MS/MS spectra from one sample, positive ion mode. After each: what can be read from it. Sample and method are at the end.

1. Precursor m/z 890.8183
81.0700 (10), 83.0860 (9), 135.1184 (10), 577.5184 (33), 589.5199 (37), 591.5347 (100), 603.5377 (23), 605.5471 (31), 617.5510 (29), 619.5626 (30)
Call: Level 3: TG 53:2 | C56H104O6 | [M+NH4]+.
Peak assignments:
  m/z 81.0700 C6H9+
  m/z 83.0860 C6H11+
  m/z 577.5184 C37H69O4+
  m/z 589.5199 C38H69O4+
  m/z 591.5347 C38H71O4+
  m/z 603.5377 C39H71O4+
  m/z 617.5510 C40H73O4+

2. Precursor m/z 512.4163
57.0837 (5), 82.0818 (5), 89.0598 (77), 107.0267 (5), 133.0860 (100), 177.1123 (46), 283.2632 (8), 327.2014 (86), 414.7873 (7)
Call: C26H58NO8+; most likely C26H54O8 as [M+NH4]+. No structure assigned. Class: Organooxygen compounds.
Candidates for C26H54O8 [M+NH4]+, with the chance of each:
  Dodecylheptaglycol, CCCCCCCCCCCCOCCOCCOCCOCCOCCOCCOCCO (30%)
  CCCCCCCCCCC(C)OCCOCCOCCOCCOCCOCCOCCO (in silico) (5%)
  other (65%)
Peak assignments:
  m/z 89.0598 C4H9O2+
  m/z 133.0860 C6H13O3+
  m/z 177.1123 C8H17O4+
  m/z 327.2014 C14H31O8+

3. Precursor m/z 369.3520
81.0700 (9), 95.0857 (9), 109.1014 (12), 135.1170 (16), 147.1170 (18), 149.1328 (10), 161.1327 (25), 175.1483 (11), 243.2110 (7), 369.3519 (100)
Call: Ion formula C27H45+; adduct and structure open. Class: Steroids and steroid derivatives.
Peak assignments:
  m/z 81.0700 C6H9+
  m/z 95.0857 C7H11+
  m/z 109.1014 C8H13+
  m/z 135.1170 C10H15+
  m/z 147.1170 C11H15+
  m/z 149.1328 C11H17+
  m/z 161.1327 C12H17+
  m/z 175.1483 C13H19+
  m/z 243.2110 C18H27+
  m/z 369.3519 precursor

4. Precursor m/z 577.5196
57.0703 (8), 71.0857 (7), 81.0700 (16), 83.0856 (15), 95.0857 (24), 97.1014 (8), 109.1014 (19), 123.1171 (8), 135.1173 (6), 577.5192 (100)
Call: Ion formula C37H69O4+; adduct and structure open. Class: Glycerolipids.
Peak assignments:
  m/z 57.0703 C4H9+
  m/z 71.0857 C5H11+
  m/z 81.0700 C6H9+
  m/z 83.0856 C6H11+
  m/z 95.0857 C7H11+
  m/z 97.1014 C7H13+
  m/z 109.1014 C8H13+
  m/z 123.1171 C9H15+
  m/z 135.1173 C10H15+
  m/z 577.5192 precursor

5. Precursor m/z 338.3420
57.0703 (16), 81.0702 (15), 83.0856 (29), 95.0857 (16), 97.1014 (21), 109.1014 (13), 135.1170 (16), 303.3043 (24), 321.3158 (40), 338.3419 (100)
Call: C22H44NO+; most likely C22H43NO as [M+H]+. No structure assigned. Class: Fatty Acyls.
Peak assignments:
  m/z 57.0703 C4H9+
  m/z 81.0702 C6H9+
  m/z 83.0856 C6H11+
  m/z 95.0857 C7H11+
  m/z 97.1014 C7H13+
  m/z 109.1014 C8H13+
  m/z 135.1170 C10H15+
  m/z 303.3043 C22H39+ (loss of H2O + NH3)
  m/z 321.3158 C22H41O+ (loss of NH3)
  m/z 338.3419 precursor

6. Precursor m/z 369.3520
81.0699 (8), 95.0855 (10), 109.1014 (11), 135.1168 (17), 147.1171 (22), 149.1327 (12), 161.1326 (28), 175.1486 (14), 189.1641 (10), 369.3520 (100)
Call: Ion formula C27H45+; adduct and structure open. Class: Steroids and steroid derivatives.
Peak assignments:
  m/z 81.0699 C6H9+
  m/z 95.0855 C7H11+
  m/z 109.1014 C8H13+
  m/z 135.1168 C10H15+
  m/z 147.1171 C11H15+
  m/z 149.1327 C11H17+
  m/z 161.1326 C12H17+
  m/z 175.1486 C13H19+
  m/z 189.1641 C14H21+
  m/z 369.3520 precursor

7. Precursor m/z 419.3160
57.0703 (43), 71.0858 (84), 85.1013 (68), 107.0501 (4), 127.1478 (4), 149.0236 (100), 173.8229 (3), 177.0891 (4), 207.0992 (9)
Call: The ion is best explained as C26H43O4+.
Peak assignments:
  m/z 57.0703 C4H9+
  m/z 71.0858 C5H11+
  m/z 85.1013 C6H13+
  m/z 107.0501 C7H7O+
  m/z 127.1478 C9H19+
  m/z 149.0236 C8H5O3+

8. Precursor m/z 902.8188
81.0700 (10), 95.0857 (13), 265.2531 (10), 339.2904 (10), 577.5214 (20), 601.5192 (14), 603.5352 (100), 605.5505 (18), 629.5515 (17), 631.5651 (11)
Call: [M+NH4]+ of TG 54:3, C57H104O6 (rule-based lipid annotation).
Peak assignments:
  m/z 81.0700 C6H9+
  m/z 95.0857 C7H11+
  m/z 265.2531 C18H33O+
  m/z 339.2904 C21H39O3+
  m/z 577.5214 C37H69O4+
  m/z 601.5192 C39H69O4+
  m/z 603.5352 C39H71O4+
  m/z 605.5505 C39H73O4+
  m/z 629.5515 C41H73O4+
  m/z 631.5651 C41H75O4+

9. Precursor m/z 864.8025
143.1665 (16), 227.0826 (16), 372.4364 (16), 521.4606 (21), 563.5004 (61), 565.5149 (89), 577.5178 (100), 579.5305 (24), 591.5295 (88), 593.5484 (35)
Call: triacylglycerol; TG 51:1; C54H102O6; [M+NH4]+. Only the total of carbons and double bonds is known.
Peak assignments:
  m/z 577.5178 C37H69O4+
  m/z 593.5484 C38H73O4+

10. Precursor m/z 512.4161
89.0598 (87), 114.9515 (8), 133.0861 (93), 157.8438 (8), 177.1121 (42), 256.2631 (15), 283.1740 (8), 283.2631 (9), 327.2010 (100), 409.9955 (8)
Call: C26H58NO8+; most likely C26H54O8 as [M+NH4]+. No structure assigned. Class: Organooxygen compounds.
Candidates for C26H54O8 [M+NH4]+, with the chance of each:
  Dodecylheptaglycol, CCCCCCCCCCCCOCCOCCOCCOCCOCCOCCOCCO (30%)
  CCCCCCCCCCC(C)OCCOCCOCCOCCOCCOCCOCCO (in silico) (5%)
  other (65%)
Peak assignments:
  m/z 89.0598 C4H9O2+
  m/z 133.0861 C6H13O3+
  m/z 177.1121 C8H17O4+
  m/z 256.2631 C16H34NO+
  m/z 327.2010 C14H31O8+

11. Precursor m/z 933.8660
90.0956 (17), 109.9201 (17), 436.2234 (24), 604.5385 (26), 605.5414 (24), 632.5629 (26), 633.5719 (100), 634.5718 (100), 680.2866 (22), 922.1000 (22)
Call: No annotation.

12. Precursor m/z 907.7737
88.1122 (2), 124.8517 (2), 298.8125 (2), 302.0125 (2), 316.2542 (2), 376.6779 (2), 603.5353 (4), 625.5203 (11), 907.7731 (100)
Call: Ion formula probably C57H104NaO6+.

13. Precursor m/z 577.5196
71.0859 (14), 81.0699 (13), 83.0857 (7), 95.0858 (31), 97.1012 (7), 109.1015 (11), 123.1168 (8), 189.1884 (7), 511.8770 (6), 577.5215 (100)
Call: Ion formula C37H69O4+; adduct and structure open.
Peak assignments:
  m/z 71.0859 C5H11+
  m/z 81.0699 C6H9+
  m/z 83.0857 C6H11+
  m/z 95.0858 C7H11+
  m/z 97.1012 C7H13+
  m/z 109.1015 C8H13+
  m/z 123.1168 C9H15+
  m/z 577.5215 precursor

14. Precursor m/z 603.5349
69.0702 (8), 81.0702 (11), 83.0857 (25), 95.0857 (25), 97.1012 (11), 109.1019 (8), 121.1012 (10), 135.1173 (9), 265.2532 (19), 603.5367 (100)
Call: Ion formula C39H71O4+; adduct and structure open. Class: Glycerolipids.
Peak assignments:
  m/z 69.0702 C5H9+
  m/z 81.0702 C6H9+
  m/z 83.0857 C6H11+
  m/z 95.0857 C7H11+
  m/z 97.1012 C7H13+
  m/z 109.1019 C8H13+
  m/z 121.1012 C9H13+
  m/z 135.1173 C10H15+
  m/z 265.2532 C18H33O+
  m/z 603.5367 precursor

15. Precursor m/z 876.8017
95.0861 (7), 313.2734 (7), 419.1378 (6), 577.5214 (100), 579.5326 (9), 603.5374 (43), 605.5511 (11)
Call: triacylglycerol; TG 52:2; C55H102O6; [M+NH4]+.
Peak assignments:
  m/z 95.0861 C7H11+
  m/z 313.2734 C19H37O3+
  m/z 577.5214 C37H69O4+
  m/z 579.5326 C37H71O4+
  m/z 603.5374 C39H71O4+
  m/z 605.5511 C39H73O4+

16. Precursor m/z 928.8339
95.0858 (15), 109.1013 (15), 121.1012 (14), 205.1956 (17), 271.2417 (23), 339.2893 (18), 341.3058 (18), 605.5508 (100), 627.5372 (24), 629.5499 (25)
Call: [M+NH4]+ of TG 56:4, C59H106O6 (rule-based lipid annotation).
Peak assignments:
  m/z 95.0858 C7H11+
  m/z 109.1013 C8H13+
  m/z 121.1012 C9H13+
  m/z 205.1956 C15H25+
  m/z 271.2417 C20H31+
  m/z 339.2893 C21H39O3+
  m/z 341.3058 C21H41O3+
  m/z 605.5508 C39H73O4+
  m/z 627.5372 C41H71O4+
  m/z 629.5499 C41H73O4+

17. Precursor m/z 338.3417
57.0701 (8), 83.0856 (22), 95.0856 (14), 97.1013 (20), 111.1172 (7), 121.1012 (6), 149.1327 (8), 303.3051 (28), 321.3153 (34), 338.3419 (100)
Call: [M+H]+ of FA 22:1 amide, C22H43NO.
Peak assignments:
  m/z 57.0701 C4H9+
  m/z 83.0856 C6H11+
  m/z 95.0856 C7H11+
  m/z 97.1013 C7H13+
  m/z 111.1172 C8H15+
  m/z 121.1012 C9H13+
  m/z 149.1327 C11H17+
  m/z 303.3051 C22H39+ (loss of H2O + NH3)
  m/z 321.3153 C22H41O+ (loss of NH3)
  m/z 338.3419 precursor

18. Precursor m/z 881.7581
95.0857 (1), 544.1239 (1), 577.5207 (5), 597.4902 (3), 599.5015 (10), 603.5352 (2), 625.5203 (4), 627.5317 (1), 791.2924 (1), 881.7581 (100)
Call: C55H102NaO6+; most likely C55H102O6 as [M+Na]+. No structure assigned. Class: Glycerolipids.
Peak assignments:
  m/z 95.0857 C7H11+
  m/z 577.5207 C37H69O4+
  m/z 625.5203 C39H70NaO4+
  m/z 627.5317 C39H72NaO4+
  m/z 881.7581 precursor

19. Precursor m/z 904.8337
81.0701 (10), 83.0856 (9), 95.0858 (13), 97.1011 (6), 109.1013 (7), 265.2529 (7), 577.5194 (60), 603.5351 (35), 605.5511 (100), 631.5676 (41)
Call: triacylglycerol; TG 54:2; C57H106O6; [M+NH4]+. Only the total of carbons and double bonds is known.
Peak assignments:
  m/z 81.0701 C6H9+
  m/z 83.0856 C6H11+
  m/z 95.0858 C7H11+
  m/z 97.1011 C7H13+
  m/z 109.1013 C8H13+
  m/z 265.2529 C18H33O+
  m/z 577.5194 C37H69O4+
  m/z 603.5351 C39H71O4+
  m/z 605.5511 C39H73O4+
  m/z 631.5676 C41H75O4+

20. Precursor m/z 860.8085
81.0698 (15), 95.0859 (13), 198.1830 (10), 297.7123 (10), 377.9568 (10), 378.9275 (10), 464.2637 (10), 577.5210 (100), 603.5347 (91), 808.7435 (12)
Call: C55H106NO5+; most likely C55H102O5 as [M+NH4]+. No structure assigned. Class: Glycerolipids.
Peak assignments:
  m/z 81.0698 C6H9+
  m/z 95.0859 C7H11+
  m/z 577.5210 C37H69O4+
  m/z 603.5347 C39H71O4+

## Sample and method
Sample origin: Homo sapiens
Acquired on: Thermo Q Exactive Orbitrap
Preparation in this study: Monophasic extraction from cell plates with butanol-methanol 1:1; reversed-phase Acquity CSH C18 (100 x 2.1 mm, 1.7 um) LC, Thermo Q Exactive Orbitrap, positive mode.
Extract: butanol-methanol 1:1
Material: prostate cancer cells
Strain: 22Rv1
Genotype: THEM6 knockout 2 (CRISPR)
This injection: chromatography: Reversed phase; Acquity CSH C18 (100 x 2.1mm, 1.7um)
Study: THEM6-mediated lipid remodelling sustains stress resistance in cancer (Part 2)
